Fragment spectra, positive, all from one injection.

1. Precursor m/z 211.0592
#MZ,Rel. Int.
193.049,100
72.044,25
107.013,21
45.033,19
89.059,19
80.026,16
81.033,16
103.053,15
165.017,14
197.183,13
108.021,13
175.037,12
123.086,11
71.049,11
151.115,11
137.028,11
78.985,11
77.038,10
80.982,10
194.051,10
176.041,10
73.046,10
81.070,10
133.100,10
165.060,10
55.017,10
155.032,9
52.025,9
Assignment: Ion formula C10H11O5+; adduct and structure open. Confidence 0.98. Retention 158 s.
Annotated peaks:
  193.049 C10H9O4+
  175.037 C10H7O3+
  165.017 C8H5O4+
  81.070 C6H9+
  81.033 C5H5O+
  80.982 HO5+
  77.038 C6H5+
  71.049 C4H7O+
  55.017 C3H3O+
  45.033 C2H5O+

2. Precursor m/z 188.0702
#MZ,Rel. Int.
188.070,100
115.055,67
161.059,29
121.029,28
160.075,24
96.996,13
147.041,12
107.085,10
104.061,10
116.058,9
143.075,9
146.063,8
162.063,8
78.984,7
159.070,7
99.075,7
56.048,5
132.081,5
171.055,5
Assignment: Ion formula C11H10NO2+; adduct and structure open. Confidence 0.90. Retention 173 s.
Annotated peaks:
  188.070 C11H10NO2+ (precursor)
  161.059 C10H9O2+
  160.075 C10H10NO+
  132.081 C9H10N+
  121.029 C7H5O2+
  115.055 C9H7+
  56.048 C3H6N+

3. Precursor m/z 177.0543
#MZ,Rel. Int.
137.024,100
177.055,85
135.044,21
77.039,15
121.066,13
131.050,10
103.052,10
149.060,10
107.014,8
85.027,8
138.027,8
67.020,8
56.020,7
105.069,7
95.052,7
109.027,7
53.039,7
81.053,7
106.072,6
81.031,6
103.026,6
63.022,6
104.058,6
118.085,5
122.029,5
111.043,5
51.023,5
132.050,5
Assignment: Ion formula C10H9O3+; adduct and structure open. Confidence 1.00. Retention 185 s.
Annotated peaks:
  177.055 C10H9O3+ (precursor)
  149.060 C9H9O2+
  137.024 C7H5O3+
  135.044 C8H7O2+
  131.050 C9H7O+
  111.043 C6H7O2+
  109.027 C6H5O2+
  105.069 C8H9+
  85.027 C4H5O2+
  77.039 C6H5+
  63.022 C5H3+
  53.039 C4H5+
  51.023 C4H3+

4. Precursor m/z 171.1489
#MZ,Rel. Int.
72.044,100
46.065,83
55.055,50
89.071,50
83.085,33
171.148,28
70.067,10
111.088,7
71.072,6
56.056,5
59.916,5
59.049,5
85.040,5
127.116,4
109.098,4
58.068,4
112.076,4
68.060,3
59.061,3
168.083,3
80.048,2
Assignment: 3-Cyclohexyl-1,1-dimethylurea, CN(C)C(=O)NC1CCCCC1; C9H18N2O, [M+H]+. No standard was run. Confidence 0.91. Retention 188 s.
Ranked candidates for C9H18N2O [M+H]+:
  3-Cyclohexyl-1,1-dimethylurea, CN(C)C(=O)NC1CCCCC1: 91%
  something else: 9%
Annotated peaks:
  171.148 C9H19N2O+ (precursor)
  89.071 C3H9N2O+
  85.040 C3H5N2O+
  83.085 C6H11+ (piece *C1CCCCC1)
  72.044 C3H6NO+
  59.049 C3H7O+
  55.055 C4H7+
  46.065 C2H8N+

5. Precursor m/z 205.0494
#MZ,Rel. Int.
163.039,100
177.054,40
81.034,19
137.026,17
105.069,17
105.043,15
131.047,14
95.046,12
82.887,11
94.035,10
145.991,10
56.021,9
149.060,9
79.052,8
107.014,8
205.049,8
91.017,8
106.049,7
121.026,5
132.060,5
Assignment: Ion formula C11H9O4+; adduct and structure open. Confidence 0.95. Retention 188 s.
Annotated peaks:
  205.049 C11H9O4+ (precursor)
  177.054 C10H9O3+
  163.039 C9H7O3+
  149.060 C9H9O2+
  105.069 C8H9+
  81.034 C5H5O+

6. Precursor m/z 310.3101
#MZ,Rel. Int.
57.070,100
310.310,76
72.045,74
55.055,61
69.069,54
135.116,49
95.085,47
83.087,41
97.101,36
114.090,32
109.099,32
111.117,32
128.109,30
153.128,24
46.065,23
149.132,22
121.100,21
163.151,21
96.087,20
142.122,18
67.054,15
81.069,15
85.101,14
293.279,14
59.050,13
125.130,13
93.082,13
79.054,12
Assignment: Tentative composition C20H40NO+. Confidence 0.80. Retention 818 s.
Annotated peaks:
  310.310 C20H40NO+ (precursor)
  153.128 C10H17O+
  149.132 C11H17+
  142.122 C8H16NO+
  135.116 C10H15+
  121.100 C9H13+
  114.090 C6H12NO+
  111.117 C8H15+
  97.101 C7H13+
  95.085 C7H11+
  85.101 C6H13+
  83.087 C6H11+
  81.069 C6H9+
  79.054 C6H7+
  72.045 C3H6NO+
  69.069 C5H9+
  67.054 C5H7+
  57.070 C4H9+
  55.055 C4H7+
  46.065 C2H8N+

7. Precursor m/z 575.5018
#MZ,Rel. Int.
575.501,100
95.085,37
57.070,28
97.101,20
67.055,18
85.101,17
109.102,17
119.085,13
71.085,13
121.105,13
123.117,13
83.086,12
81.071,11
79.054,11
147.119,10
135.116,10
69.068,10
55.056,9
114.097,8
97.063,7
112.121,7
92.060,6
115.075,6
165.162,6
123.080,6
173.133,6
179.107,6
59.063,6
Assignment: Tentative composition C37H67O4+. Confidence 0.80. Retention 913 s.
Annotated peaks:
  575.501 C37H67O4+ (precursor)
  179.107 C11H15O2+
  173.133 C13H17+
  135.116 C10H15+
  123.117 C9H15+
  123.080 C8H11O+
  119.085 C9H11+
  115.075 C6H11O2+
  109.102 C8H13+
  97.101 C7H13+
  95.085 C7H11+
  85.101 C6H13+
  83.086 C6H11+
  81.071 C6H9+
  79.054 C6H7+
  71.085 C5H11+
  67.055 C5H7+
  57.070 C4H9+

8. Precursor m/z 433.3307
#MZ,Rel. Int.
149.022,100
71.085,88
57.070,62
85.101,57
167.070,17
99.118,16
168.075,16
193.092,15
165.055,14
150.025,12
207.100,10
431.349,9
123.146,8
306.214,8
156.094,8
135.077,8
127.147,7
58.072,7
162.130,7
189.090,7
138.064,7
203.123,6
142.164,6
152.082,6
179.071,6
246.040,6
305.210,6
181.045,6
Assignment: Ion formula C27H45O4+; adduct and structure open. Confidence 1.00. Retention 923 s.
Annotated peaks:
  305.210 C19H29O3+
  207.100 C12H15O3+
  189.090 C12H13O2+
  179.071 C10H11O3+
  167.070 C9H11O3+
  165.055 C9H9O3+
  149.022 C8H5O3+
  127.147 C9H19+
  85.101 C6H13+
  71.085 C5H11+
  57.070 C4H9+

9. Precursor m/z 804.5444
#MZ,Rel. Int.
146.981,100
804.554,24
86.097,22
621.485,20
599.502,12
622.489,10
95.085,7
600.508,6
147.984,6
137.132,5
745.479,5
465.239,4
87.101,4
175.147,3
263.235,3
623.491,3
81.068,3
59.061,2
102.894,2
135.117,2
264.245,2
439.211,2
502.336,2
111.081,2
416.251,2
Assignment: Ion formula C44H80NNaO8P+; adduct and structure open. Class: Glycerophospholipids. Confidence 0.96. Retention 947 s.
Annotated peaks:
  804.554 C44H80NNaO8P+ (precursor)
  745.479 C41H71NaO8P+
  622.489 C35H70NNaO4P+
  146.981 C2H5NaO4P+
  137.132 C10H17+
  95.085 C7H11+
  86.097 C5H12N+

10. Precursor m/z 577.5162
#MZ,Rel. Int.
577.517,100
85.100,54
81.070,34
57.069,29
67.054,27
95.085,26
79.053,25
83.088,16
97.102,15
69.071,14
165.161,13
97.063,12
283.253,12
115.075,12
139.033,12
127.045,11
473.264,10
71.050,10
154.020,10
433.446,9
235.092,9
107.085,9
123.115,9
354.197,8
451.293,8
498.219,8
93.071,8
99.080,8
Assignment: Ion formula C37H69O4+; adduct and structure open. Confidence 0.92. Retention 966 s.
Annotated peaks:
  577.517 C37H69O4+ (precursor)
  115.075 C6H11O2+
  107.085 C8H11+
  99.080 C6H11O+
  97.102 C7H13+
  95.085 C7H11+
  93.071 C7H9+
  85.100 C6H13+
  81.070 C6H9+
  79.053 C6H7+
  71.050 C4H7O+
  69.071 C5H9+
  67.054 C5H7+
  57.069 C4H9+

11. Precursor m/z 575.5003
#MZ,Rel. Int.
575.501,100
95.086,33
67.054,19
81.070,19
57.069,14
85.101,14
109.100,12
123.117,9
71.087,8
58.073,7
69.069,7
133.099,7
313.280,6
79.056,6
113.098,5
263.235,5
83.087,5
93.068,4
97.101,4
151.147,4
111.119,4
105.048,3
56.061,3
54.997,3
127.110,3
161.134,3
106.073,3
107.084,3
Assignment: Tentative composition C37H67O4+. Confidence 0.80. Retention 996 s.
Annotated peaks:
  575.501 C37H67O4+ (precursor)
  263.235 C18H31O+
  151.147 C11H19+
  123.117 C9H15+
  109.100 C8H13+
  107.084 C8H11+
  97.101 C7H13+
  95.086 C7H11+
  85.101 C6H13+
  81.070 C6H9+
  69.069 C5H9+
  67.054 C5H7+
  57.069 C4H9+

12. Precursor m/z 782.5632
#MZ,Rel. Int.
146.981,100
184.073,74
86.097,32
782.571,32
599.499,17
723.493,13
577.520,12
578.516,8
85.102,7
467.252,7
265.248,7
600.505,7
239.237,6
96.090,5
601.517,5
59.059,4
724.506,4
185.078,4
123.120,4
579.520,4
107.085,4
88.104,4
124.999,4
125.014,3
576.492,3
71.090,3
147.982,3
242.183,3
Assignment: [M+Na]+ of C42H82NO8P. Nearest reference: PC 34:1; the fit is partial. Retention 1008 s.
Annotated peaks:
  782.571 C42H82NNaO8P+ (precursor)
  723.493 C39H73NaO8P+
  467.252 C23H41NaO6P+
  239.237 C16H31O+
  146.981 C2H5NaO4P+
  107.085 C8H11+
  86.097 C5H12N+

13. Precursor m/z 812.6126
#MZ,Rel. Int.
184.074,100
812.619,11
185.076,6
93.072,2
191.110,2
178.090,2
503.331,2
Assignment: Fragments are those of a phosphatidylcholine. Mass fits PC 38:3, C46H86NO8P, as [M+H]+. Retention 1026 s.
Annotated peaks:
  812.619 C46H87NO8P+ (precursor)
  184.074 C5H15NO4P+

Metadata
Species: Nepenthes x ventrata
MS platform: Bruker Daltonics maXis series
Study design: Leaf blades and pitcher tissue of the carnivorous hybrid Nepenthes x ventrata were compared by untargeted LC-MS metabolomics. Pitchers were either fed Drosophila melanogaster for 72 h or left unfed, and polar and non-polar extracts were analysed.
Run details: treatment: untreated (no prey); material: pitcher tissue; time: 0 h; method: diluted 1:10 injection, positive mode; extract: non-polar (MTBE)
Study: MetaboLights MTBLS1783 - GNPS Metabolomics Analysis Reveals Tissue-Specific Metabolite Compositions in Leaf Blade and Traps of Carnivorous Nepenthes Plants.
